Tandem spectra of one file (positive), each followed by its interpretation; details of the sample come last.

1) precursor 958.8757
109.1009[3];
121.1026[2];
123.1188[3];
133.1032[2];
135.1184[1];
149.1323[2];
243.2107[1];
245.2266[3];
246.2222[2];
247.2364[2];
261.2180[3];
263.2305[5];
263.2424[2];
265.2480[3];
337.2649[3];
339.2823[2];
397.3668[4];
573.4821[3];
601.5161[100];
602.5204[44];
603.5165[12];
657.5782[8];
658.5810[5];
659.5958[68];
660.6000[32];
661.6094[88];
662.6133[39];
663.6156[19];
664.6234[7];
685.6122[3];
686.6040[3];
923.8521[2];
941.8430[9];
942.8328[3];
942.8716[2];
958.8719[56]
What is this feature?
[M+NH4]+ of TG 58:3, C61H112O6 (rule-based lipid annotation). RT 625 s. Energy setting: 20.
Annotated peaks: 958.8719 C61H116NO6+ (precursor) | 664.6234 C42H82NO4+ | 661.6094 C43H81O4+ | 659.5958 C43H79O4+ | 658.5810 C42H76NO4+ | 657.5782 C43H77O4+ | 601.5161 C39H69O4+

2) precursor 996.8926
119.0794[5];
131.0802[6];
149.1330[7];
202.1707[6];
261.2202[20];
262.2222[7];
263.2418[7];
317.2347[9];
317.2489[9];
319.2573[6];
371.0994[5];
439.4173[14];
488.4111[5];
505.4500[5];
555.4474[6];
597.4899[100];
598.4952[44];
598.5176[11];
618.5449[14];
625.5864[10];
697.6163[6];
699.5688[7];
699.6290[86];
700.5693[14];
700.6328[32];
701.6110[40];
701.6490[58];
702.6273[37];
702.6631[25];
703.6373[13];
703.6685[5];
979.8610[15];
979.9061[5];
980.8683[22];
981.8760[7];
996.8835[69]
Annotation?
Level 4: C64H118NO6+. RT 626 s. Energy setting: 20.
Annotated peaks: 980.8683 C63H114NO6+ (loss of CH4) | 702.6631 C42H88NO6+ | 701.6110 C45H81O5+ | 699.6290 C46H83O4+ | 697.6163 C46H81O4+ | 618.5449 C39H72NO4+ | 598.5176 C39H68NO3+ | 597.4899 C39H65O4+ | 488.4111 C31H54NO3+ | 317.2489 C21H33O2+ | 261.2202 C18H29O+ | 149.1330 C11H17+

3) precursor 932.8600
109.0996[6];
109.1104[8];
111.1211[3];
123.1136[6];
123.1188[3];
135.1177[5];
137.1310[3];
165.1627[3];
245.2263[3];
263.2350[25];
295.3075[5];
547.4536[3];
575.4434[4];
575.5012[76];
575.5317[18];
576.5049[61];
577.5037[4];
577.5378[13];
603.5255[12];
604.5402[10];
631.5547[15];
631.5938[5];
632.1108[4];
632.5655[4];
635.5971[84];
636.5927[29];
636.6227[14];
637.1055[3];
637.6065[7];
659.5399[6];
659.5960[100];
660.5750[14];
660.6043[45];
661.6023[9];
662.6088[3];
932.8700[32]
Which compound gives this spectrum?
Ion formula C59H114NO6+; adduct and structure open. Estimated probability 1.00. RT 624 s. Energy setting: 20.
Annotated peaks: 932.8700 C59H114NO6+ (precursor) | 660.6043 C43H80O4+• | 659.5960 C43H79O4+ | 636.5927 C40H78NO4+ | 635.5971 C41H79O4+ | 631.5547 C40H73NO4+• | 604.5402 C39H72O4+• | 603.5255 C38H69NO4+• | 575.5012 C37H67O4+

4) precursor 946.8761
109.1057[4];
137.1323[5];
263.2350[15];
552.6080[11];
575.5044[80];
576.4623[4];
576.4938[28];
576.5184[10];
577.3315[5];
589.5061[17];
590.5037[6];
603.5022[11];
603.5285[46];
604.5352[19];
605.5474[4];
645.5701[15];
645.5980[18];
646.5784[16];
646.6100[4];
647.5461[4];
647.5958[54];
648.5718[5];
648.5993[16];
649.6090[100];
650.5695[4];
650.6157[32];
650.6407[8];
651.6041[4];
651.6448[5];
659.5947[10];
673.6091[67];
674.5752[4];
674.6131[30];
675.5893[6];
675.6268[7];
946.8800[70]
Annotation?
triacylglycerol; TG 57:2; C60H112O6; [M+NH4]+. Only the total of carbons and double bonds is known. RT 630 s. Energy setting: 20.
Annotated peaks: 946.8800 C60H116NO6+ (precursor) | 675.6268 C44H83O4+ | 675.5893 C43H79O5+ | 673.6091 C44H81O4+ | 659.5947 C43H79O4+ | 650.6407 C42H84NO3+ | 649.6090 C42H81O4+ | 647.5958 C42H79O4+ | 646.5784 C41H76NO4+ | 645.5701 C41H75NO4+• | 589.5061 C37H67NO4+• | 576.5184 C33H70NO6+ | 575.5044 C37H67O4+ | 552.6080 C37H78NO+ | 137.1323 C10H17+

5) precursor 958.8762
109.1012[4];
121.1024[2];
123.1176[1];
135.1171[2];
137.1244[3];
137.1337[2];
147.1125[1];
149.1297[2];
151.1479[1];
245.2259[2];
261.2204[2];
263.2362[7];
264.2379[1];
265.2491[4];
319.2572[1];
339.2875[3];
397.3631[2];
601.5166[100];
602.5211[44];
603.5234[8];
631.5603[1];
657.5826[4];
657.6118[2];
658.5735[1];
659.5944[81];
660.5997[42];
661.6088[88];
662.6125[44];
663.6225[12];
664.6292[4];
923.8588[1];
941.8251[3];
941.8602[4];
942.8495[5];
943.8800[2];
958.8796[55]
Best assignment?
triacylglycerol; TG 58:3; C61H112O6; [M+NH4]+. RT 623 s. Energy setting: 20.
Annotated peaks: 958.8796 C61H116NO6+ (precursor) | 942.8495 C60H112NO6+ (loss of CH4) | 659.5944 C43H79O4+ | 601.5166 C39H69O4+ | 263.2362 C18H31O+ | 109.1012 C8H13+

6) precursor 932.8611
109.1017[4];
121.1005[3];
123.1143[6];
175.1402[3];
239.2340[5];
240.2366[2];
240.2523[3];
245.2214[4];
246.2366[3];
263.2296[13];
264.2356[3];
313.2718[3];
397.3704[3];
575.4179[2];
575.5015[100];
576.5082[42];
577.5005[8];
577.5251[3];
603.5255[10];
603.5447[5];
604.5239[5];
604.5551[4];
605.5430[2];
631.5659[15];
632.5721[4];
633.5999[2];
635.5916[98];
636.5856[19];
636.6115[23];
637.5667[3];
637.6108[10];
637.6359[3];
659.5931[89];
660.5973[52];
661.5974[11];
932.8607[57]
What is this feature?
[M+NH4]+ of TG 56:2, C59H110O6 (rule-based lipid annotation). RT 622 s. Energy setting: 20.
Annotated peaks: 932.8607 C59H114NO6+ (precursor) | 637.6108 C41H81O4+ | 631.5659 C41H75O4+ | 576.5082 C37H68O4+• | 575.5015 C37H67O4+

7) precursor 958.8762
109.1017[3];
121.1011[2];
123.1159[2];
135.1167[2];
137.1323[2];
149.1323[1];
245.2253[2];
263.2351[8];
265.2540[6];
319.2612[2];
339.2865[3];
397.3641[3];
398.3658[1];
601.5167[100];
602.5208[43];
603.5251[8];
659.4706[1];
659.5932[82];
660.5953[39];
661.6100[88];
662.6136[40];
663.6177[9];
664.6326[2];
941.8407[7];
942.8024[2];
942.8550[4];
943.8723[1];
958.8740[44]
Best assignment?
Ion formula C61H116NO6+; adduct and structure open. Likely class: Glycerolipids. Estimated probability 1.00. RT 623 s. Energy setting: 20.
Annotated peaks: 958.8740 C61H116NO6+ (precursor) | 661.6100 C43H81O4+ | 601.5167 C39H69O4+ | 265.2540 C18H33O+

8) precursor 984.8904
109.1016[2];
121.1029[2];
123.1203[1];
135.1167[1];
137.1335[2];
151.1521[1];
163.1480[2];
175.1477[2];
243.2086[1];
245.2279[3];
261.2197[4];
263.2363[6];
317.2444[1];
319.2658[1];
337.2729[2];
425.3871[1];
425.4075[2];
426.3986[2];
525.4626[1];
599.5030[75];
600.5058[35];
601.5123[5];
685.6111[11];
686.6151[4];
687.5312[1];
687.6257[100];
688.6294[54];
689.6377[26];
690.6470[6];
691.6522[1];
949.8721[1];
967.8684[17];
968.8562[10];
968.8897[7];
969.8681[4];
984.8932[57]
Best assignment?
Level 3: TG 60:4 | C63H114O6 | [M+NH4]+. RT 630 s. Energy setting: 20.
Annotated peaks: 984.8932 C63H118NO6+ (precursor) | 967.8684 C63H115O6+ (loss of NH3) | 687.6257 C45H83O4+ | 685.6111 C45H81O4+ | 599.5030 C39H67O4+ | 263.2363 C18H31O+ | 261.2197 C18H29O+

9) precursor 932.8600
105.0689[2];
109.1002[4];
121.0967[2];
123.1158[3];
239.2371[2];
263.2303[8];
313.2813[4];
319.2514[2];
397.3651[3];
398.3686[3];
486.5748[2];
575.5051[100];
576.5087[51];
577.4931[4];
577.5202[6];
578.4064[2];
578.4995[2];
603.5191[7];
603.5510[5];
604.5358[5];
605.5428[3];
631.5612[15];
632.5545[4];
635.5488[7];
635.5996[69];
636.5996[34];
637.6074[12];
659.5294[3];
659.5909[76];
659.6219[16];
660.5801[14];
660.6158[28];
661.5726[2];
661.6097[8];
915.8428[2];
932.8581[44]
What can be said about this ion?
Ion formula C59H114NO6+; adduct and structure open. Estimated probability 1.00. RT 623 s. Energy setting: 20.
Annotated peaks: 932.8581 C59H114NO6+ (precursor) | 661.6097 C43H81O4+ | 660.6158 C39H82NO6+ | 635.5996 C41H79O4+ | 577.5202 C37H69O4+ | 576.5087 C37H68O4+• | 575.5051 C37H67O4+

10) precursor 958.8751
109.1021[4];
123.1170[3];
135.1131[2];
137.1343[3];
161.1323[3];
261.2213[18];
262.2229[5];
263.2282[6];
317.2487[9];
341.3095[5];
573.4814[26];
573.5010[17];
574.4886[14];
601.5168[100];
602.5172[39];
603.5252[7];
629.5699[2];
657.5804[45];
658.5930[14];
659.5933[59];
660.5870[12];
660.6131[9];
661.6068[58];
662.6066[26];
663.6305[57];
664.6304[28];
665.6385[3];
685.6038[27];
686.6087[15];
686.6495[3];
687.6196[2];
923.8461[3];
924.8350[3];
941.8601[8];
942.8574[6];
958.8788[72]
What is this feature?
Ion formula C61H116NO6+; adduct and structure open. Estimated probability 0.99. RT 627 s. Energy setting: 20.
Annotated peaks: 958.8788 C61H116NO6+ (precursor) | 686.6087 C44H80NO4+ | 685.6038 C44H79NO4+• | 663.6305 C43H83O4+ | 662.6066 C42H80NO4+ | 660.6131 C39H82NO6+ | 659.5933 C43H79O4+ | 658.5930 C43H78O4+• | 657.5804 C43H77O4+ | 601.5168 C39H69O4+ | 317.2487 C21H33O2+ | 261.2213 C18H29O+ | 109.1021 C8H13+

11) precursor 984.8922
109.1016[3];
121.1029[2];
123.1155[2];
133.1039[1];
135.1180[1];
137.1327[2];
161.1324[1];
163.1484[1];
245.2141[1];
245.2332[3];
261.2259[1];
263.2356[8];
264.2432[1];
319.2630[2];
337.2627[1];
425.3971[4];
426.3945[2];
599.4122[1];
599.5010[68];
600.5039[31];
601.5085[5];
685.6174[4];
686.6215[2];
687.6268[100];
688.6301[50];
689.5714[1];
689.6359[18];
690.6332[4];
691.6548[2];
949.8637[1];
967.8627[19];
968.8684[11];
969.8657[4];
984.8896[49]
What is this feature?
Lipid: TG 60:4 (C63H114O6, [M+NH4]+). RT 628 s. Energy setting: 20.
Annotated peaks: 984.8896 C63H118NO6+ (precursor) | 968.8684 C62H114NO6+ (loss of CH4) | 687.6268 C45H83O4+ | 599.5010 C39H67O4+ | 263.2356 C18H31O+

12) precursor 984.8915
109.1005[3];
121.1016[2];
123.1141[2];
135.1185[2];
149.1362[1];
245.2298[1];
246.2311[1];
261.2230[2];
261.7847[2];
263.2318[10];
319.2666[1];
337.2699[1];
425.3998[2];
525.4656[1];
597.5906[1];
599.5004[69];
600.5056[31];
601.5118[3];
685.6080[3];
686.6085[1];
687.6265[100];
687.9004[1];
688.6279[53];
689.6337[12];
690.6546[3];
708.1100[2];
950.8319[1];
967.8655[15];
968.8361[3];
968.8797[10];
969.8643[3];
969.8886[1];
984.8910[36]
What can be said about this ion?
Ion formula C63H118NO6+; adduct and structure open. Estimated probability 1.00. RT 626 s. Energy setting: 20.
Annotated peaks: 984.8910 C63H118NO6+ (precursor) | 967.8655 C63H115O6+ (loss of NH3) | 688.6279 C44H82NO4+ | 687.6265 C45H83O4+ | 599.5004 C39H67O4+

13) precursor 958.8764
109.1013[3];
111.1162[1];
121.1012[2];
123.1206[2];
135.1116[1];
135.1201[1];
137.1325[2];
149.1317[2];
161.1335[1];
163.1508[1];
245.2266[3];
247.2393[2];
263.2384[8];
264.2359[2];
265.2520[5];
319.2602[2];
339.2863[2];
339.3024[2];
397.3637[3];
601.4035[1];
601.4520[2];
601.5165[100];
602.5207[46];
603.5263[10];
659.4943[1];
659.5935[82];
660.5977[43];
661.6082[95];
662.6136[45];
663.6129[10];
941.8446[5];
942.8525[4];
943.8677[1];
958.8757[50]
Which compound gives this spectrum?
triacylglycerol; TG 58:3; C61H112O6; [M+NH4]+. Sum composition; the individual chains are not resolved. RT 622 s. Energy setting: 20.
Annotated peaks: 958.8757 C61H116NO6+ (precursor) | 659.5935 C43H79O4+ | 601.5165 C39H69O4+ | 265.2520 C18H33O+ | 263.2384 C18H31O+

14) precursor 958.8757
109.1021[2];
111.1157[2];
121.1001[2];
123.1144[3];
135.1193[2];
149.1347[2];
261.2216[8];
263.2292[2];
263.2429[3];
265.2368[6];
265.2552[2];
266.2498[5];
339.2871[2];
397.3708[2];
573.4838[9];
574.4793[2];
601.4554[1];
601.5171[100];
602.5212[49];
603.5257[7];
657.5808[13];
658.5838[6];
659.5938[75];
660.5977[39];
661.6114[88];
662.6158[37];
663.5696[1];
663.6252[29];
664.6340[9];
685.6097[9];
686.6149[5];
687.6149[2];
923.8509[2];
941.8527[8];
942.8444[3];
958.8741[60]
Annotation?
Lipid: TG 58:3 (C61H112O6, [M+NH4]+). RT 625 s. Energy setting: 20.
Annotated peaks: 958.8741 C61H116NO6+ (precursor) | 941.8527 C61H113O6+ (loss of NH3) | 685.6097 C45H81O4+ | 663.6252 C43H83O4+ | 661.6114 C43H81O4+ | 659.5938 C43H79O4+ | 657.5808 C43H77O4+ | 601.5171 C39H69O4+ | 261.2216 C18H29O+

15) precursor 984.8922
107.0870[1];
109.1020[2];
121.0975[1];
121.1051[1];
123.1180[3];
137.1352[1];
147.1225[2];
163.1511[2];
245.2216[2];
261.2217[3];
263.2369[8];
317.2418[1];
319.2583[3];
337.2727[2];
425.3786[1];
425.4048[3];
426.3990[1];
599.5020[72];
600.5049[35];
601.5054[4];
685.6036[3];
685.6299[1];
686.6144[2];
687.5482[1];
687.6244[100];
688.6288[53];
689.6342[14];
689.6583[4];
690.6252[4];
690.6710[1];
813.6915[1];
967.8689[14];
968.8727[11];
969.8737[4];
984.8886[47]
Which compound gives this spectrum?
[M+NH4]+ of TG 60:4, C63H114O6 (rule-based lipid annotation). RT 627 s. Energy setting: 20.
Annotated peaks: 984.8886 C63H118NO6+ (precursor) | 968.8727 C63H116O6+• | 967.8689 C63H115O6+ (loss of NH3) | 687.6244 C45H83O4+ | 599.5020 C39H67O4+ | 263.2369 C18H31O+

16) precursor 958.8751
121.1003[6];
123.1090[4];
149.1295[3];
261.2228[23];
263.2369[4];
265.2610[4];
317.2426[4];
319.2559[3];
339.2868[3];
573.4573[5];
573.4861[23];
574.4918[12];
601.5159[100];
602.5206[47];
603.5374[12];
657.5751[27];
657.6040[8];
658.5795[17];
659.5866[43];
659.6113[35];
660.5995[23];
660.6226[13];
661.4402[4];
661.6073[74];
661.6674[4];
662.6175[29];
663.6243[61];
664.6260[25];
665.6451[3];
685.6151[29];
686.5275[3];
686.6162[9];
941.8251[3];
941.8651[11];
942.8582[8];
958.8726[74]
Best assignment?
Level 4: C61H116NO6+. RT 626 s. Energy setting: 20.
Annotated peaks: 958.8726 C61H116NO6+ (precursor) | 685.6151 C45H81O4+ | 659.5866 C42H77NO4+• | 658.5795 C42H76NO4+ | 657.6040 C40H81O6+ | 603.5374 C39H71O4+ | 601.5159 C39H69O4+ | 573.4861 C37H65O4+ | 263.2369 C18H31O+ | 261.2228 C18H29O+

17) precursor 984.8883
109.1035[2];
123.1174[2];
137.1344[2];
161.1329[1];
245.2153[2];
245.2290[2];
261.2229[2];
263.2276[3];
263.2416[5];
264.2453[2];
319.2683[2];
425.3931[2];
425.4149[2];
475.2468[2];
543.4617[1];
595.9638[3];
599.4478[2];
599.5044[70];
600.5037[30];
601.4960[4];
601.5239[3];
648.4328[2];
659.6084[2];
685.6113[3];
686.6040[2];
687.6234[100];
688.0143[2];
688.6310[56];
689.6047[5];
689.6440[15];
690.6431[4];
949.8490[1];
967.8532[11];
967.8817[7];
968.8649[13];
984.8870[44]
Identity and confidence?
[M+NH4]+ of TG 60:4, C63H114O6 (rule-based lipid annotation). RT 625 s. Energy setting: 20.
Annotated peaks: 984.8870 C63H118NO6+ (precursor) | 968.8649 C62H114NO6+ (loss of CH4) | 689.6440 C45H85O4+ | 689.6047 C44H81O5+ | 599.5044 C39H67O4+

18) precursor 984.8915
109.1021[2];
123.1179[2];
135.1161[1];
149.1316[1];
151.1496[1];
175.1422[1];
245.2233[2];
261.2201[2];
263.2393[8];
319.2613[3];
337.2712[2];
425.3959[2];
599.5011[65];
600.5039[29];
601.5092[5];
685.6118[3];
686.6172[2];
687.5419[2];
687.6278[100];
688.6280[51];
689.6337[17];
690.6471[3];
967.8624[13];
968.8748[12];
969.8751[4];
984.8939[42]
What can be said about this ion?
Ion formula C63H118NO6+; adduct and structure open. Likely class: Glycerolipids. Estimated probability 1.00. RT 626 s. Energy setting: 20.
Annotated peaks: 984.8939 C63H118NO6+ (precursor) | 968.8748 C63H116O6+• | 688.6280 C44H82NO4+ | 687.6278 C45H83O4+ | 599.5011 C39H67O4+

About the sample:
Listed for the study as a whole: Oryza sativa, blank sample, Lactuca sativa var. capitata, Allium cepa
Mass spectrometer: Waters Xevo G2 Q-Tof
Sample metadata: tissue: seed; organism: Glycine max
Project: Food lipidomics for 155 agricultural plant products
